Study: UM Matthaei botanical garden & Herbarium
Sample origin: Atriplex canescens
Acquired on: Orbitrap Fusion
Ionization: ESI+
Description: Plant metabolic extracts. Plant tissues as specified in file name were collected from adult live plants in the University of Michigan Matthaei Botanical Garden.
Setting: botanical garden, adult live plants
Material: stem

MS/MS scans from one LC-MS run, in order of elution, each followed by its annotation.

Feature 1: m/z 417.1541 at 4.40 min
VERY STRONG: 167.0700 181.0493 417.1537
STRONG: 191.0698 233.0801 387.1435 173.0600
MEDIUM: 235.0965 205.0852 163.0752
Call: Composition C22H25O8+; not identified further. Class: Furanoid lignans. (p = 1.00).
Peak formulas, by exact mass: 417.1537 = C22H25O8+ (precursor); 387.1435 = C21H23O7+ (CH2O lost); 235.0965 = C13H15O4+; 233.0801 = C13H13O4+; 205.0852 = C12H13O3+; 191.0698 = C11H11O3+; 181.0493 = C9H9O4+; 173.0600 = C11H9O2+; 167.0700 = C9H11O3+; 163.0752 = C10H11O2+

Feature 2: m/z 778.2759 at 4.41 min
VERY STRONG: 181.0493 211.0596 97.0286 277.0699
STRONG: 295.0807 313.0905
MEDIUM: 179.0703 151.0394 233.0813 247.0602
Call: Likely formula C33H44O20 ([M+NH4]+, ion C33H48NO20+). Class: Tannins. (p = 0.98).
Peak formulas, by exact mass: 313.0905 = C14H17O8+; 295.0807 = C14H15O7+; 277.0699 = C14H13O6+; 247.0602 = C13H11O5+; 233.0813 = C13H13O4+; 211.0596 = C10H11O5+; 181.0493 = C9H9O4+; 179.0703 = C10H11O3+; 151.0394 = C8H7O3+; 97.0286 = C5H5O2+

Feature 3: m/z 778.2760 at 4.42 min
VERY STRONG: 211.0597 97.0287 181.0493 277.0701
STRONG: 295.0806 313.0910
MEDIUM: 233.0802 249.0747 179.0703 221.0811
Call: Likely formula C33H44O20 ([M+NH4]+, ion C33H48NO20+). Class: Tannins. (p = 0.98).
Peak formulas, by exact mass: 313.0910 = C14H17O8+; 295.0806 = C14H15O7+; 277.0701 = C14H13O6+; 249.0747 = C13H13O5+; 233.0802 = C13H13O4+; 221.0811 = C12H13O4+; 211.0597 = C10H11O5+; 181.0493 = C9H9O4+; 179.0703 = C10H11O3+; 97.0287 = C5H5O2+

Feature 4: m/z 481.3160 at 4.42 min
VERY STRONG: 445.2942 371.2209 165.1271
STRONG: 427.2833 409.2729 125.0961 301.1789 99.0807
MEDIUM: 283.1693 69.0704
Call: [M+H]+ of Ecdysterone (C27H44O7); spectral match. C1CC2(C)C(C(C)(O)C(O)CCC(C)(C)O)CCC2(O)C2=CC(=O)C3CC(O)C(O)CC3(C)C12 The isomer CC(C)(O)CCC(O)C(C)(O)C1CCC2(O)C3=C(CCC12C)C1(C)CC(O)C(O)CC1C(=O)C3 fits about as well.
Peak formulas, by exact mass: 445.2942 = C27H41O5+ (2 H2O lost); 427.2833 = C27H39O4+ (3 H2O lost); 409.2729 = C27H37O3+ (H8O4 lost); 165.1271 = C11H17O+; 125.0961 = C8H13O+; 99.0807 = C6H11O+; 69.0704 = C5H9+

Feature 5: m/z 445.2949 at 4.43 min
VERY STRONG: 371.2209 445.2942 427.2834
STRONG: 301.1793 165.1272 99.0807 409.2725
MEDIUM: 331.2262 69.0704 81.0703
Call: Composition C27H41O5+; not identified further. Class: Steroids and steroid derivatives. (p = 1.00).
Peak formulas, by exact mass: 445.2942 = C27H41O5+ (precursor); 427.2834 = C27H39O4+ (H2O lost); 409.2725 = C27H37O3+ (2 H2O lost); 371.2209 = C23H31O4+ (C4H10O lost); 331.2262 = C21H31O3+; 301.1793 = C19H25O3+; 165.1272 = C11H17O+; 99.0807 = C6H11O+; 81.0703 = C6H9+; 69.0704 = C5H9+

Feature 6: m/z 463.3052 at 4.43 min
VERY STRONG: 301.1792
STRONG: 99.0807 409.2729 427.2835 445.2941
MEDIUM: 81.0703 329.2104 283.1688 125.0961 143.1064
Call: Composition C27H43O6+; not identified further. Class: Steroids and steroid derivatives. (p = 1.00).
Peak formulas, by exact mass: 445.2941 = C27H41O5+ (H2O lost); 427.2835 = C27H39O4+ (2 H2O lost); 409.2729 = C27H37O3+ (3 H2O lost); 329.2104 = C21H29O3+; 301.1792 = C19H25O3+; 143.1064 = C8H15O2+; 125.0961 = C8H13O+; 99.0807 = C6H11O+; 81.0703 = C6H9+

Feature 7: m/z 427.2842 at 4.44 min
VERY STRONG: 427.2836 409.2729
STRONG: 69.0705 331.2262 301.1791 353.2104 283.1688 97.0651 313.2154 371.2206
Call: Composition C27H39O4+; not identified further. Class: Steroids and steroid derivatives. May be an in-source fragment. (p = 0.99).
Peak formulas, by exact mass: 427.2836 = C27H39O4+ (precursor); 409.2729 = C27H37O3+ (H2O lost); 371.2206 = C23H31O4+ (C4H8 lost); 353.2104 = C23H29O3+ (C4H10O lost); 331.2262 = C21H31O3+ (C6H8O lost); 313.2154 = C21H29O2+; 301.1791 = C19H25O3+; 283.1688 = C19H23O2+; 97.0651 = C6H9O+; 69.0705 = C5H9+

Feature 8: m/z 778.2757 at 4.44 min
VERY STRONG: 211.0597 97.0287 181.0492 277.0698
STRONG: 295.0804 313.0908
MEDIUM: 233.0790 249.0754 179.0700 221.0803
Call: Likely formula C33H44O20 ([M+NH4]+, ion C33H48NO20+). Class: Tannins. (p = 0.98).
Peak formulas, by exact mass: 313.0908 = C14H17O8+; 295.0804 = C14H15O7+; 277.0698 = C14H13O6+; 249.0754 = C13H13O5+; 221.0803 = C12H13O4+; 211.0597 = C10H11O5+; 181.0492 = C9H9O4+; 179.0700 = C10H11O3+; 97.0287 = C5H5O2+

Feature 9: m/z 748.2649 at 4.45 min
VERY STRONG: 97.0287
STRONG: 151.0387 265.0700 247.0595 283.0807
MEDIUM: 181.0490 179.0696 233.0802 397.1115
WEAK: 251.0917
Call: Likely formula C32H42O19 ([M+NH4]+, ion C32H46NO19+). Class: Tannins. (p = 0.99).
Peak formulas, by exact mass: 397.1115 = C18H21O10+; 283.0807 = C13H15O7+; 265.0700 = C13H13O6+; 247.0595 = C13H11O5+; 233.0802 = C13H13O4+; 181.0490 = C9H9O4+; 179.0696 = C10H11O3+; 151.0387 = C8H7O3+; 97.0287 = C5H5O2+

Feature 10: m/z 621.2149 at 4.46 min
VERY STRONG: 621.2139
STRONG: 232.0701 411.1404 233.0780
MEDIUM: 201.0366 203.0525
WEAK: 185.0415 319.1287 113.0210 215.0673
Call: Likely formula C28H38O14 ([M+Na]+, ion C28H38NaO14+). (p = 0.99).
Peak formulas, by exact mass: 621.2139 = C28H38NaO14+ (precursor); 411.1404 = C21H24NaO7+; 233.0780 = C11H14NaO4+; 232.0701 = C11H13NaO4+•; 215.0673 = C11H12NaO3+; 203.0525 = C6H12NaO6+; 201.0366 = C6H10NaO6+; 185.0415 = C6H10NaO5+; 113.0210 = C3H6NaO3+
Ranked candidates for C28H38O14 [M+Na]+: COc1cc(C(OC2OC(CO)C(O)C(O)C2O)C(CO)Oc2c(OC)cc(C=CCO)cc2OC)cc(OC)c1O (49%); COc1cc(C(O)C(COC2OC(CO)C(O)C(O)C2O)Oc2c(OC)cc(CC=CO)cc2OC)cc(OC)c1O (10%); COc1cc(C(O)C(COC2C(O)OC(CO)C(O)C2O)Oc2c(OC)cc(C=CCO)cc2OC)cc(OC)c1O (4%); not listed (37%)

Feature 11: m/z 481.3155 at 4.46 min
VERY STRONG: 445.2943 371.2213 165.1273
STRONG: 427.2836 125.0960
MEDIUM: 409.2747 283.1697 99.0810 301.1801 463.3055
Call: [M+H]+, C27H44O7, C1CC2(C)C(C(C)(O)C(O)CCC(C)(C)O)CCC2(O)C2=CC(=O)C3CC(O)C(O)CC3(C)C12, Ecdysterone [level 2] Could also be CC(C)(O)CCC(O)C(C)(O)C1CCC2(O)C3=C(CCC12C)C1(C)CC(O)C(O)CC1C(=O)C3.
Peak formulas, by exact mass: 463.3055 = C27H43O6+ (H2O lost); 445.2943 = C27H41O5+ (2 H2O lost); 427.2836 = C27H39O4+ (3 H2O lost); 409.2747 = C27H37O3+ (H8O4 lost); 165.1273 = C11H17O+; 125.0960 = C8H13O+; 99.0810 = C6H11O+

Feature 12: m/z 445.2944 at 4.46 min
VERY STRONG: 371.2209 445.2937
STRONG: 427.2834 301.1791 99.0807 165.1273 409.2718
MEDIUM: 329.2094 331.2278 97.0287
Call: Composition C27H41O5+; not identified further. Class: Steroids and steroid derivatives. (p = 1.00).
Peak formulas, by exact mass: 445.2937 = C27H41O5+ (precursor); 427.2834 = C27H39O4+ (H2O lost); 409.2718 = C27H37O3+ (2 H2O lost); 371.2209 = C23H31O4+ (C4H10O lost); 301.1791 = C19H25O3+; 165.1273 = C11H17O+; 99.0807 = C6H11O+; 97.0287 = C5H5O2+
